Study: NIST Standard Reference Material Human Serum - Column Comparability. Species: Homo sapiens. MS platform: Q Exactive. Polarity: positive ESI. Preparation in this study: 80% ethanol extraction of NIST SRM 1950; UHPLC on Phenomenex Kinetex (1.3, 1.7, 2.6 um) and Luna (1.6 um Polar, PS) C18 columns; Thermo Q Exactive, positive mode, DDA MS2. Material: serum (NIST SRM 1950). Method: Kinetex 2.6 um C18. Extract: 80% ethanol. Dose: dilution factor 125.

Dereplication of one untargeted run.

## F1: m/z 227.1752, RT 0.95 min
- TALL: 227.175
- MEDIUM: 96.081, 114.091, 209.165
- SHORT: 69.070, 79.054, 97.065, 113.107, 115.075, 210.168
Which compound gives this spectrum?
Composition C12H23N2O2+; not identified further. (p = 0.99).
Assigned peaks: 227.175 = C12H23N2O2+ precursor; 209.165 = C12H21N2O+ (H2O lost); 115.075 = C6H11O2+; 114.091 = C6H12NO+; 113.107 = C6H13N2+; 97.065 = C6H9O+; 96.081 = C6H10N+; 79.054 = C6H7+; 69.070 = C5H9+

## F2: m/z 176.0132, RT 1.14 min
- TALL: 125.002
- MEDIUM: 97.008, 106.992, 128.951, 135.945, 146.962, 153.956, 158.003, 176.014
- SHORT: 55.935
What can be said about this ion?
Unknown.

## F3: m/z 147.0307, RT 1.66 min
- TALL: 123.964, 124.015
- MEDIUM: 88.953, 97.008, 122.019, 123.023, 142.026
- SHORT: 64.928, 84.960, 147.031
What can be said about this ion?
Unknown.

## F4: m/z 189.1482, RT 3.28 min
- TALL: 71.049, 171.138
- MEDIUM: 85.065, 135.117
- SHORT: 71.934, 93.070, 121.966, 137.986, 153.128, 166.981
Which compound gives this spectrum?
Ion C10H21O3+, likely [M+H]+ of C10H20O3; structure open. (p = 0.93).
Assigned peaks: 171.138 = C10H19O2+ (H2O lost); 153.128 = C10H17O+ (2 H2O lost); 135.117 = C10H15+ (3 H2O lost); 93.070 = C7H9+ (C3H12O3 lost); 85.065 = C5H9O+; 71.049 = C4H7O+

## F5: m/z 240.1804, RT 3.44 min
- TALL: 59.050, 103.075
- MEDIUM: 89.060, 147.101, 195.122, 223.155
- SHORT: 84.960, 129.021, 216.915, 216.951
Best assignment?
Tetraglyme, COCCOCCOCCOCCOC; C10H22O5, [M+NH4]+. No standard was run. Likely class: Organooxygen compounds. (p = 0.97).
Assigned peaks: 195.122 = C8H19O5+ (C2H7N lost); 147.101 = C7H15O3+ (C3H11NO2 lost); 103.075 = C5H11O2+; 89.060 = C4H9O2+; 59.050 = C3H7O+
Possible structures for C10H22O5 [M+NH4]+ (probability): Tetraglyme, COCCOCCOCCOCCOC: 97%; other: 3%

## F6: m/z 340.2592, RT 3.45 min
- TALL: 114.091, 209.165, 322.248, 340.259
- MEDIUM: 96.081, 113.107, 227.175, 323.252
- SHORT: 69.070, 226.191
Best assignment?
Composition C18H34N3O3+; not identified further. Likely class: Lactams. (p = 0.99).
Assigned peaks: 340.259 = C18H34N3O3+ precursor; 322.248 = C18H32N3O2+ (H2O lost); 227.175 = C12H23N2O2+; 226.191 = C12H24N3O+; 209.165 = C12H21N2O+; 114.091 = C6H12NO+; 113.107 = C6H13N2+; 96.081 = C6H10N+

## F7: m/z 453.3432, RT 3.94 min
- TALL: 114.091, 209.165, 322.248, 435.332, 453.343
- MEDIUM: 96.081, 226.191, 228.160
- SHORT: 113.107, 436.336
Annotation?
Composition C24H45N4O4+; not identified further. (p = 0.99).
Assigned peaks: 453.343 = C24H45N4O4+ precursor; 435.332 = C24H43N4O3+ (H2O lost); 322.248 = C18H32N3O2+; 228.160 = C12H22NO3+; 226.191 = C12H24N3O+; 209.165 = C12H21N2O+; 114.091 = C6H12NO+; 113.107 = C6H13N2+; 96.081 = C6H10N+

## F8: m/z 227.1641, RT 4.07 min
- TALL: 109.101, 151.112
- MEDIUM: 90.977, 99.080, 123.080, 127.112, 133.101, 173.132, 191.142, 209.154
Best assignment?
Ion C13H23O3+, likely [M+H]+ of C13H22O3; structure open. (p = 0.91).
Assigned peaks: 209.154 = C13H21O2+ (H2O lost); 191.142 = C13H19O+ (2 H2O lost); 173.132 = C13H17+ (3 H2O lost); 151.112 = C10H15O+ (C3H8O2 lost); 133.101 = C10H13+ (C3H10O3 lost); 127.112 = C8H15O+; 123.080 = C8H11O+; 109.101 = C8H13+; 99.080 = C6H11O+

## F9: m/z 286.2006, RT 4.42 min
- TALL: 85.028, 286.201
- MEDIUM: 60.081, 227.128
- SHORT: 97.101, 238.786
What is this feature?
acylcarnitine; CAR 8:1; C15H27NO4; [M+H]+.
Assigned peaks: 286.201 = C15H28NO4+ precursor; 227.128 = C12H19O4+ (C3H9N lost); 97.101 = C7H13+; 85.028 = C4H5O2+; 60.081 = C3H10N+

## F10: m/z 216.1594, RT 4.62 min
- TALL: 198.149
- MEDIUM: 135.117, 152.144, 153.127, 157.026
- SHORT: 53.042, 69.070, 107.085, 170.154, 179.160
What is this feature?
Ion C11H22NO3+, likely [M+H]+ of C11H21NO3; structure open. (p = 0.95).
Assigned peaks: 198.149 = C11H20NO2+ (H2O lost); 170.154 = C10H20NO+ (CH2O2 lost); 153.127 = C10H17O+ (CH5NO2 lost); 152.144 = C10H18N+ (CH2O2 + H2O lost); 135.117 = C10H15+ (CH7NO3 lost); 107.085 = C8H11+; 69.070 = C5H9+
Possible structures for C11H21NO3 [M+H]+ (probability): 11-amino-11-oxoundecanoic acid, NC(=O)CCCCCCCCCC(=O)O (in silico): 19%; 11-amino-2-oxoundecanoic acid, NCCCCCCCCCC(=O)C(=O)O: 3%; other: 78%

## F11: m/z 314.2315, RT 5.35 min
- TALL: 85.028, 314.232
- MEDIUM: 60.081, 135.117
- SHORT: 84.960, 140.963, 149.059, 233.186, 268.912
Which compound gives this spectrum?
Composition C17H32NO4+; not identified further. Likely class: Fatty Acyls. (p = 1.00).
Assigned peaks: 314.232 = C17H32NO4+ precursor; 149.059 = C9H9O2+; 135.117 = C10H15+; 85.028 = C4H5O2+; 60.081 = C3H10N+

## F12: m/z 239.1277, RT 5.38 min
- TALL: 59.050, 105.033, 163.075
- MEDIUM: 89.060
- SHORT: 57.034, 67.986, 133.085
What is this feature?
Ion C13H19O4+, likely [M+H]+ of C13H18O4; structure open. (p = 0.98).
Assigned peaks: 163.075 = C10H11O2+ (C3H8O2 lost); 133.085 = C6H13O3+; 105.033 = C7H5O+; 89.060 = C4H9O2+; 59.050 = C3H7O+; 57.034 = C3H5O+
Possible structures for C13H18O4 [M+H]+ (probability): 2-[2-(2-methoxyethoxy)ethoxy]-1-phenylethanone, COCCOCCOCC(=O)c1ccccc1: 14%; 1-(2-hydroxypropoxy)propan-2-yl benzoate, CC(O)COCC(C)OC(=O)c1ccccc1: 9%; other: 77%

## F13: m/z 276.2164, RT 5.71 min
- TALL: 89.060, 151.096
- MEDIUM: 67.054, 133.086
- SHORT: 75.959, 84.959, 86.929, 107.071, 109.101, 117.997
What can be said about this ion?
Best ion formula, uncertain: C14H30NO4+. (p = 0.83).
Assigned peaks: 151.096 = C6H15O4+; 109.101 = C8H13+; 67.054 = C5H7+

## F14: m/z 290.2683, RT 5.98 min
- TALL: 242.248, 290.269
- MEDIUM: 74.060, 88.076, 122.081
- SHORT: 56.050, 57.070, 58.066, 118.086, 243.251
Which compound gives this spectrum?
Composition C16H36NO3+; not identified further. Likely class: Organonitrogen compounds. (p = 0.99).
Assigned peaks: 290.269 = C16H36NO3+ precursor; 242.248 = C15H32NO+ (CH4O2 lost); 122.081 = C4H12NO3+; 118.086 = C5H12NO2+; 88.076 = C4H10NO+; 74.060 = C3H8NO+; 58.066 = C3H8N+; 57.070 = C4H9+; 56.050 = C3H6N+

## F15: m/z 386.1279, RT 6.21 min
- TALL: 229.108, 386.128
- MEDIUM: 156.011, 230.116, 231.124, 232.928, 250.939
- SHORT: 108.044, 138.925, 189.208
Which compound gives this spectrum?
Ion C18H20N5O3S+, likely [M+H]+ of C18H19N5O3S; structure open. Likely class: Benzene and substituted derivatives. (p = 0.97).
Assigned peaks: 386.128 = C18H20N5O3S+ precursor; 231.124 = C12H15N4O+; 230.116 = C12H14N4O+•; 229.108 = C12H13N4O+; 156.011 = C6H6NO2S+; 108.044 = C6H6NO+
Possible structures for C18H19N5O3S [M+H]+ (probability): Nc1ccc(S(=O)(=O)Nc2nc3ccccc3nc2N2CCOCC2)cc1: 11%; other: 89%

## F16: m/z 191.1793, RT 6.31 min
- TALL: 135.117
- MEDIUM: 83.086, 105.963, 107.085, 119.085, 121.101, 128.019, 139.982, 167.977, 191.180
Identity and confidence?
Composition C14H23+; not identified further. (p = 1.00).
Assigned peaks: 191.180 = C14H23+ precursor; 135.117 = C10H15+ (C4H8 lost); 121.101 = C9H13+ (C5H10 lost); 119.085 = C9H11+ (C5H12 lost); 107.085 = C8H11+ (C6H12 lost); 83.086 = C6H11+

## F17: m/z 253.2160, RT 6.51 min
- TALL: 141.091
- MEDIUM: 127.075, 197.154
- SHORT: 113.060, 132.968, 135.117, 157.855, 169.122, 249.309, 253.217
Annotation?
Composition C16H29O2+; not identified further. (p = 0.99).
Assigned peaks: 253.217 = C16H29O2+ precursor; 197.154 = C12H21O2+ (C4H8 lost); 169.122 = C10H17O2+ (C6H12 lost); 141.091 = C8H13O2+; 135.117 = C10H15+; 127.075 = C7H11O2+; 113.060 = C6H9O2+

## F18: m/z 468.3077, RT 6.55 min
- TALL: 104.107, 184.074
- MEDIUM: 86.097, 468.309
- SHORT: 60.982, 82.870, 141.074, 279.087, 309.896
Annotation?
[M+H]+ of LPC 14:0, C22H46NO7P (rule-based lipid annotation). Branching and the place of the chain on the backbone are not determined.
Assigned peaks: 468.309 = C22H47NO7P+ precursor; 184.074 = C5H15NO4P+; 104.107 = C5H14NO+; 86.097 = C5H12N+

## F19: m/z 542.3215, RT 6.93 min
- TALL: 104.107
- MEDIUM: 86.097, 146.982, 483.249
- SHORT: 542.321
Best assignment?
Ion C26H50NNaO7P+, likely [M+Na]+ of C26H50NO7P; structure open. (p = 0.99).
Assigned peaks: 542.321 = C26H50NNaO7P+ precursor; 483.249 = C23H41NaO7P+ (C3H9N lost); 146.982 = C2H5NaO4P+; 104.107 = C5H14NO+; 86.097 = C5H12N+

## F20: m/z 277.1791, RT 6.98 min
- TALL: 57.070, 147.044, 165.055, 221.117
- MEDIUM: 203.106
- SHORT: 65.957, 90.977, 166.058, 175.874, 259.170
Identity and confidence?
Composition C17H25O3+; not identified further. Likely class: Cinnamic acids and derivatives. (p = 1.00).
Assigned peaks: 221.117 = C13H17O3+ (C4H8 lost); 203.106 = C13H15O2+ (C4H10O lost); 165.055 = C9H9O3+; 147.044 = C9H7O2+; 57.070 = C4H9+

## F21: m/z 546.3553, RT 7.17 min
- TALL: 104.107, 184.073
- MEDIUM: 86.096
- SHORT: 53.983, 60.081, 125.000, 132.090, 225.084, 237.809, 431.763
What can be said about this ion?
LPC 20:3, C28H52NO7P, [M+H]+; lysophosphatidylcholine by its class-specific fragments.
Assigned peaks: 184.073 = C5H15NO4P+; 125.000 = C2H6O4P+; 104.107 = C5H14NO+; 86.096 = C5H12N+; 60.081 = C3H10N+

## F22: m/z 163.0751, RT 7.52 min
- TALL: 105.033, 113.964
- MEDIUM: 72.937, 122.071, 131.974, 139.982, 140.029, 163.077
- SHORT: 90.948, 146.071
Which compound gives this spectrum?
Composition C10H11O2+; not identified further. (p = 0.94).
Assigned peaks: 163.077 = C10H11O2+ precursor; 105.033 = C7H5O+ (C3H6O lost)
Possible structures (probability): 3-hydroxypropyl benzoate, O=C(OCCCO)c1ccccc1 as [M+H-H2O]+: 5%; Benzoylacetone, CC(=O)CC(=O)c1ccccc1 as [M+H]+: 5%; Allyl benzoate, C=CCOC(=O)c1ccccc1 as [M+H]+: 4%; other: 86%

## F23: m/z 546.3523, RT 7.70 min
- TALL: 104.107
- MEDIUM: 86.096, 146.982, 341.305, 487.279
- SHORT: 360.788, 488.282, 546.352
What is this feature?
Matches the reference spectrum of LPC 18:0: C26H54NO7P, ion [M+Na]+. Compound class: lysophosphatidylcholine.
Assigned peaks: 546.352 = C26H54NNaO7P+ precursor; 487.279 = C23H45NaO7P+ (C3H9N lost); 341.305 = C21H41O3+; 146.982 = C2H5NaO4P+; 104.107 = C5H14NO+; 86.096 = C5H12N+

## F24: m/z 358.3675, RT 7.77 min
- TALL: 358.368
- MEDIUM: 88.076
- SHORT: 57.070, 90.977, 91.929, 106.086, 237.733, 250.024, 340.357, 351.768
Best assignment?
Composition C22H48NO2+; not identified further. (p = 0.99).
Assigned peaks: 358.368 = C22H48NO2+ precursor; 340.357 = C22H46NO+ (H2O lost); 106.086 = C4H12NO2+; 88.076 = C4H10NO+; 57.070 = C4H9+
Possible structures for C22H47NO2 [M+H]+ (probability): Stearyldiethanolamine, CCCCCCCCCCCCCCCCCCN(CCO)CCO: 10%; other: 90%

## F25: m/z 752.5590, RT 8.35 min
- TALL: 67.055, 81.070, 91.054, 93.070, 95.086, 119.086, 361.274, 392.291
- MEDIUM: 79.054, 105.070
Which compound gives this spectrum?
Tentative: PE O-38:5 (C43H78NO7P, [M+H]+).
Assigned peaks: 392.291 = C20H43NO4P+; 361.274 = C23H37O3+; 119.086 = C9H11+; 105.070 = C8H9+; 95.086 = C7H11+; 93.070 = C7H9+; 91.054 = C7H7+

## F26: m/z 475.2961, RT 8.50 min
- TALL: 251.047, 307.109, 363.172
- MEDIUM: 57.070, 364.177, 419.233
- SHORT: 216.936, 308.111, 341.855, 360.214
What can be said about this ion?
Ion C28H44O4P+, likely [M+H]+ of C28H43O4P; structure open. Likely class: Organic phosphoric acids and derivatives. (p = 0.97).
Assigned peaks: 419.233 = C24H36O4P+ (C4H8 lost); 363.172 = C20H28O4P+; 307.109 = C16H20O4P+; 251.047 = C12H12O4P+; 57.070 = C4H9+
Possible structures for C28H43O4P [M+H]+ (probability): bis(2,4-ditert-butylphenyl) hydrogen phosphate, CC(C)(C)c1ccc(OP(=O)(O)Oc2ccc(C(C)(C)C)cc2C(C)(C)C)c(C(C)(C)C)c1: 35%; other: 65%

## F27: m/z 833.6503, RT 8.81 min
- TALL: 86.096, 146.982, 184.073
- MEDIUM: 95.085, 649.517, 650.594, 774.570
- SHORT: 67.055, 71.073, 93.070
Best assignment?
Ion C47H91N2NaO6P+, likely [M+Na]+ of C47H91N2O6P; structure open. (p = 0.93).
Assigned peaks: 146.982 = C2H5NaO4P+; 95.085 = C7H11+; 93.070 = C7H9+; 86.096 = C5H12N+; 67.055 = C5H7+

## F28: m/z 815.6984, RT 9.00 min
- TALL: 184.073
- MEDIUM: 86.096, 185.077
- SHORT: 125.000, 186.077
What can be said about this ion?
[M+H]+ of SM 42:1;O2, C47H95N2O6P. (p = 0.94).
Assigned peaks: 184.073 = C5H15NO4P+; 125.000 = C2H6O4P+; 86.096 = C5H12N+

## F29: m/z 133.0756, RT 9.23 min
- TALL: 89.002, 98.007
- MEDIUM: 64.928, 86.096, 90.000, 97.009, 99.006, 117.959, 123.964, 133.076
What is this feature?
Unassigned.

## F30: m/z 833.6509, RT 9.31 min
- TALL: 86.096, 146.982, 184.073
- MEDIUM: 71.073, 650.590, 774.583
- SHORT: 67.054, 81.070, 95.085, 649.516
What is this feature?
Ion C47H91N2NaO6P+, likely [M+Na]+ of C47H91N2O6P; structure open. (p = 0.94).
Assigned peaks: 146.982 = C2H5NaO4P+; 95.085 = C7H11+; 86.096 = C5H12N+; 81.070 = C6H9+

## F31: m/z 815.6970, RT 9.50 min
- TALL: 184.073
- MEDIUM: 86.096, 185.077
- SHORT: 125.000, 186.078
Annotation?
[M+H]+ of SM 42:1;O2, C47H95N2O6P. (p = 0.94).
Assigned peaks: 184.073 = C5H15NO4P+; 125.000 = C2H6O4P+; 86.096 = C5H12N+

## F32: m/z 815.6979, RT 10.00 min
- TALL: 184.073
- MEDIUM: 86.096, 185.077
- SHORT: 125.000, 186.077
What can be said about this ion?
Fragments are those of a sphingomyelin. Mass fits SM 42:1;O2, C47H95N2O6P, as [M+H]+.
Assigned peaks: 184.073 = C5H15NO4P+; 125.000 = C2H6O4P+; 86.096 = C5H12N+
